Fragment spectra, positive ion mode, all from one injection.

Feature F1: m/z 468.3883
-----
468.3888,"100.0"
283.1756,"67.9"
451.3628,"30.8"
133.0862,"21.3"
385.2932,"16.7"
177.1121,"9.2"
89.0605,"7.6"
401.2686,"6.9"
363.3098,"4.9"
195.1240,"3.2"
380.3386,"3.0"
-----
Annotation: C24H54NO7+; most likely C24H50O7 as [M+NH4]+. No structure assigned. Likely class: Organooxygen compounds. Estimated probability 0.96. tR 106 s.
Possible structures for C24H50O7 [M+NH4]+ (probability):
- Hexaethylene glycol monododecyl ether, CCCCCCCCCCCCOCCOCCOCCOCCOCCOCCO, p=0.45
- CCCCCCCCCCC(C)OCCOCCOCCOCCOCCOCCO (in silico), p=0.04
- CCCCCCCC(CCCC)OCCOCCOCCOCCOCCOCCO, p=0.03
- other, p=0.48
Fragment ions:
- 468.3888: C24H54NO7+ (precursor)
- 451.3628: C24H51O7+ (loss of NH3)
- 363.3098: C20H43O5+
- 283.1756: C12H27O7+
- 195.1240: C8H19O5+

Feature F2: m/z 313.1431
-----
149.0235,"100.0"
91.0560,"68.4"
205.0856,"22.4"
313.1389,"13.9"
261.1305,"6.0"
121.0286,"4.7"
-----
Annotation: [M+H]+ of C19H20O4: Benzyl butyl phthalate, CCCCOC(=O)c1ccccc1C(=O)OCc1ccccc1, or an isomer much like it. Likely class: Benzene and substituted derivatives. Estimated probability 0.95. tR 202 s.
Possible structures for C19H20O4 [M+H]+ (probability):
- Benzyl butyl phthalate, CCCCOC(=O)c1ccccc1C(=O)OCc1ccccc1, p=0.45
- other, p=0.55
Fragment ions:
- 205.0856: C12H13O3+
- 149.0235: C8H5O3+
- 121.0286: C7H5O2+

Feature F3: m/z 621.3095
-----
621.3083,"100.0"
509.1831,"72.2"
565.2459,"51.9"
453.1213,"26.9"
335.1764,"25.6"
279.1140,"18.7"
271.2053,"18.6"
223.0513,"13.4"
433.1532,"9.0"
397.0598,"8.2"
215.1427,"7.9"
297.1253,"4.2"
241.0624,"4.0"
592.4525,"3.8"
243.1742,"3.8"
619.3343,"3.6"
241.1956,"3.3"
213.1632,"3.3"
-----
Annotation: C33H51O7P2+; most likely C33H50O7P2 as [M+H]+. No structure assigned. Likely class: Benzene and substituted derivatives. Estimated probability 0.95. tR 277 s.
Possible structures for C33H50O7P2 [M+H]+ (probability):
- CC(C)(C)c1ccc(OP2OCC3(CO2)COP(=O)(Oc2ccc(C(C)(C)C)cc2C(C)(C)C)OC3)c(C(C)(C)C)c1, p=0.30
- CC(C)(C)c1ccc(OP2(=O)OCC3(CO2)COP(=O)(c2ccc(C(C)(C)C)cc2C(C)(C)C)OC3)c(C(C)(C)C)c1 (in silico), p=0.04
- other, p=0.66
Fragment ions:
- 621.3083: C33H51O7P2+ (precursor)
- 565.2459: C29H43O7P2+ (loss of C4H8)
- 509.1831: C25H35O7P2+
- 453.1213: C21H27O7P2+
- 433.1532: C19H31O7P2+
- 397.0598: C17H19O7P2+
- 297.1253: C15H22O4P+
- 271.2053: C19H27O+
- 243.1742: C17H23O+
- 241.1956: C18H25+
- 241.0624: C11H14O4P+
- 215.1427: C15H19O+
- 213.1632: C16H21+

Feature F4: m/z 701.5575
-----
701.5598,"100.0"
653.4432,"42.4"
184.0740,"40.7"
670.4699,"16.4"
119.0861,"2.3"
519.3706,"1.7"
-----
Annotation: Level 3: SM 34:2;O2 | C39H77N2O6P | [M+H]+. tR 319 s.
Fragment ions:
- 701.5598: C39H78N2O6P+ (precursor)
- 184.0740: C5H15NO4P+
- 119.0861: C9H11+

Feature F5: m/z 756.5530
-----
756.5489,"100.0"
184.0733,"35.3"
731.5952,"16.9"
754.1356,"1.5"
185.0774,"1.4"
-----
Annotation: Level 3: PC 34:3 | C42H78NO8P | [M+H]+. tR 354 s.
Fragment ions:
- 756.5489: C42H79NO8P+ (precursor)
- 184.0733: C5H15NO4P+

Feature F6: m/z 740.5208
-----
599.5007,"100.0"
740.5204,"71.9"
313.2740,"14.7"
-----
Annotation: PE 36:4, C41H74NO8P, [M+H]+; phosphatidylethanolamine by its class-specific fragments. tR 374 s.
Fragment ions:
- 740.5204: C41H75NO8P+ (precursor)
- 313.2740: C19H37O3+

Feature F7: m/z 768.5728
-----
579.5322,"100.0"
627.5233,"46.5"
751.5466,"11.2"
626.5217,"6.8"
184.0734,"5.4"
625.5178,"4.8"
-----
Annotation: phosphatidylglycerol (or its isomer BMP); PG 34:0; C40H79O10P; [M+NH4]+. tR 383 s.
Fragment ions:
- 751.5466: C40H80O10P+ (loss of NH3)
- 627.5233: C37H71O7+
- 625.5178: C34H74O7P+

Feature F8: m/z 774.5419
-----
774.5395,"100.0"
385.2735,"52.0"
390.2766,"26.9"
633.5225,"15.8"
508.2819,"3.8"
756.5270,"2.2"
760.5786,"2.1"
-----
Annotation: The ion is C45H77NO7P+. Likely class: Glycerophospholipids. Estimated probability 1.00. tR 393 s.
Fragment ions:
- 774.5395: C45H77NO7P+ (precursor)
- 508.2819: C27H43NO6P+
- 390.2766: C20H41NO4P+

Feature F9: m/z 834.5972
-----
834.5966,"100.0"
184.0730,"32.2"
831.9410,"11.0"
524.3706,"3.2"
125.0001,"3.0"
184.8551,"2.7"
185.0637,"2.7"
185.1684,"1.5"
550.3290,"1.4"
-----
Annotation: Level 3: PC 40:6 | C48H84NO8P | [M+H]+. tR 399 s.
Fragment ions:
- 834.5966: C48H85NO8P+ (precursor)
- 550.3290: C30H49NO6P+
- 184.0730: C5H15NO4P+
- 125.0001: C2H6O4P+

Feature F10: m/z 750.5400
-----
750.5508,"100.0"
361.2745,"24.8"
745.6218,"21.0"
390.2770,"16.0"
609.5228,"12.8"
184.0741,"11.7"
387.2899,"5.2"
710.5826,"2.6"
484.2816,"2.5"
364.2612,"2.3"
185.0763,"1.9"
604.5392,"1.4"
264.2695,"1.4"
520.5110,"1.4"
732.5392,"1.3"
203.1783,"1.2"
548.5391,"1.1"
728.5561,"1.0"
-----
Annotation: The ion is C43H77NO7P+. Likely class: Glycerophospholipids. Estimated probability 0.99. tR 405 s.
Fragment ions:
- 750.5508: C43H77NO7P+ (precursor)
- 732.5392: C43H75NO6P+ (loss of H2O)
- 548.5391: C36H70NO2+
- 520.5110: C34H66NO2+
- 484.2816: C25H43NO6P+
- 387.2899: C25H39O3+
- 364.2612: C18H39NO4P+
- 361.2745: C23H37O3+
- 264.2695: C18H34N+
- 203.1783: C15H23+
- 184.0741: C5H15NO4P+

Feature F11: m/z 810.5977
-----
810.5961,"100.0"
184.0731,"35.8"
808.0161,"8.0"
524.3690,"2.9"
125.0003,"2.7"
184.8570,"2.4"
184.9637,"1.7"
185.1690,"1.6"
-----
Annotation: [M+H]+ of PC 38:4, C46H84NO8P (rule-based lipid annotation). tR 406 s.
Fragment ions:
- 810.5961: C46H85NO8P+ (precursor)
- 524.3690: C26H55NO7P+
- 184.0731: C5H15NO4P+
- 125.0003: C2H6O4P+

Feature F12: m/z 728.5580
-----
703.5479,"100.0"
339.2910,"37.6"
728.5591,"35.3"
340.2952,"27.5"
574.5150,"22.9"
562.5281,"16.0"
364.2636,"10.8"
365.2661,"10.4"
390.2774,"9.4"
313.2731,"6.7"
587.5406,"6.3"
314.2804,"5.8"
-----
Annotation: C41H79NO7P+; most likely C41H78NO7P as [M+H]+. No structure assigned. Likely class: Glycerophospholipids. Estimated probability 1.00. tR 426 s.
Fragment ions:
- 728.5591: C41H79NO7P+ (precursor)
- 587.5406: C39H71O3+
- 339.2910: C21H39O3+
- 313.2731: C19H37O3+

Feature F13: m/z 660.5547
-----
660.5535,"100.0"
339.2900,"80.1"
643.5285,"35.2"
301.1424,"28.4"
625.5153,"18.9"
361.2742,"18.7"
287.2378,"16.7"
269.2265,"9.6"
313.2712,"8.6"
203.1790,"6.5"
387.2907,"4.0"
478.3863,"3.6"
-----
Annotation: Lipid: DG 18:1_20:4 (C41H70O5, [M+NH4]+). tR 454 s.
Fragment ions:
- 660.5535: C41H74NO5+ (precursor)
- 643.5285: C41H71O5+ (loss of NH3)
- 387.2907: C25H39O3+
- 361.2742: C23H37O3+
- 339.2900: C21H39O3+
- 301.1424: C18H21O4+
- 287.2378: C20H31O+
- 269.2265: C20H29+
- 203.1790: C15H23+

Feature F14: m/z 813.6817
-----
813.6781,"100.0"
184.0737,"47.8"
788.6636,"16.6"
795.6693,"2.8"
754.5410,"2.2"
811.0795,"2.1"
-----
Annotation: [M+H]+ of SM 42:2;O2, C47H93N2O6P (rule-based lipid annotation). Sum composition; the individual chains are not resolved. tR 455 s.
Fragment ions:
- 813.6781: C47H94N2O6P+ (precursor)
- 795.6693: C47H92N2O5P+ (loss of H2O)
- 184.0737: C5H15NO4P+

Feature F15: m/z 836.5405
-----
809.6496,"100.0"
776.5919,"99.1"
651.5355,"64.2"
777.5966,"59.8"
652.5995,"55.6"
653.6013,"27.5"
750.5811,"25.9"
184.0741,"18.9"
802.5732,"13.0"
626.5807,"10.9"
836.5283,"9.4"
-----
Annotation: PS 40:6, C46H78NO10P, [M+H]+; phosphatidylserine by its class-specific fragments. tR 457 s.

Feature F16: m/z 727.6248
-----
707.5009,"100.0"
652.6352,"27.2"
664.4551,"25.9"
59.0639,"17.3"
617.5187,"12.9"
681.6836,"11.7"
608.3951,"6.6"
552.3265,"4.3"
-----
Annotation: No annotation. tR 478 s.

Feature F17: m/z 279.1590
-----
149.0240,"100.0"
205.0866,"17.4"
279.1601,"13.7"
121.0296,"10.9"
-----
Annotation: C16H23O4+; most likely C16H22O4 as [M+H]+. No structure assigned. Likely class: Benzene and substituted derivatives. Estimated probability 0.97. tR 515 s.
Possible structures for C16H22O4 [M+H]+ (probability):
- Octyl hydrogen phthalate, CCCCCCCCOC(=O)c1ccccc1C(=O)O, p=0.46
- Dibutyl phthalate, CCCCOC(=O)c1ccccc1C(=O)OCCCC, p=0.10
- Butyl isobutyl phthalate, CCCCOC(=O)c1ccccc1C(=O)OCC(C)C, p=0.03
- Diisobutyl phthalate, CC(C)COC(=O)c1ccccc1C(=O)OCC(C)C, p=0.03
- other, p=0.38
Fragment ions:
- 279.1601: C16H23O4+ (precursor)
- 205.0866: C12H13O3+ (loss of C4H10O)
- 149.0240: C8H5O3+
- 121.0296: C7H5O2+

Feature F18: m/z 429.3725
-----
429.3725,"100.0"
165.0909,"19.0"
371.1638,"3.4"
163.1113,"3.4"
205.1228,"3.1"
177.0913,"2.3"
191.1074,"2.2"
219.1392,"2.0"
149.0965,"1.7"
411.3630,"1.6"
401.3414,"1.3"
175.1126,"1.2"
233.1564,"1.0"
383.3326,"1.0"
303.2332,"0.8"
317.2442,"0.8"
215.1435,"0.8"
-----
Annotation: The ion is C29H49O2+. Likely class: Prenol lipids. Estimated probability 0.99. tR 696 s.
Fragment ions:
- 429.3725: C29H49O2+ (precursor)
- 411.3630: C29H47O+ (loss of H2O)
- 401.3414: C27H45O2+ (loss of C2H4)
- 383.3326: C27H43O+ (loss of C2H6O)
- 303.2332: C20H31O2+
- 219.1392: C14H19O2+
- 215.1435: C15H19O+
- 205.1228: C13H17O2+
- 191.1074: C12H15O2+
- 177.0913: C11H13O2+
- 175.1126: C12H15O+
- 165.0909: C10H13O2+
- 163.1113: C11H15O+
- 149.0965: C10H13O+

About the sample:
Source: Mus musculus
Material: retinal tissue
Genotype: ABCA1/ABCG1 double knockout, RPE specific (Tyrosinase Cre)
Method: QTOF positive mode
Time: 1 year old
Sex: male
Data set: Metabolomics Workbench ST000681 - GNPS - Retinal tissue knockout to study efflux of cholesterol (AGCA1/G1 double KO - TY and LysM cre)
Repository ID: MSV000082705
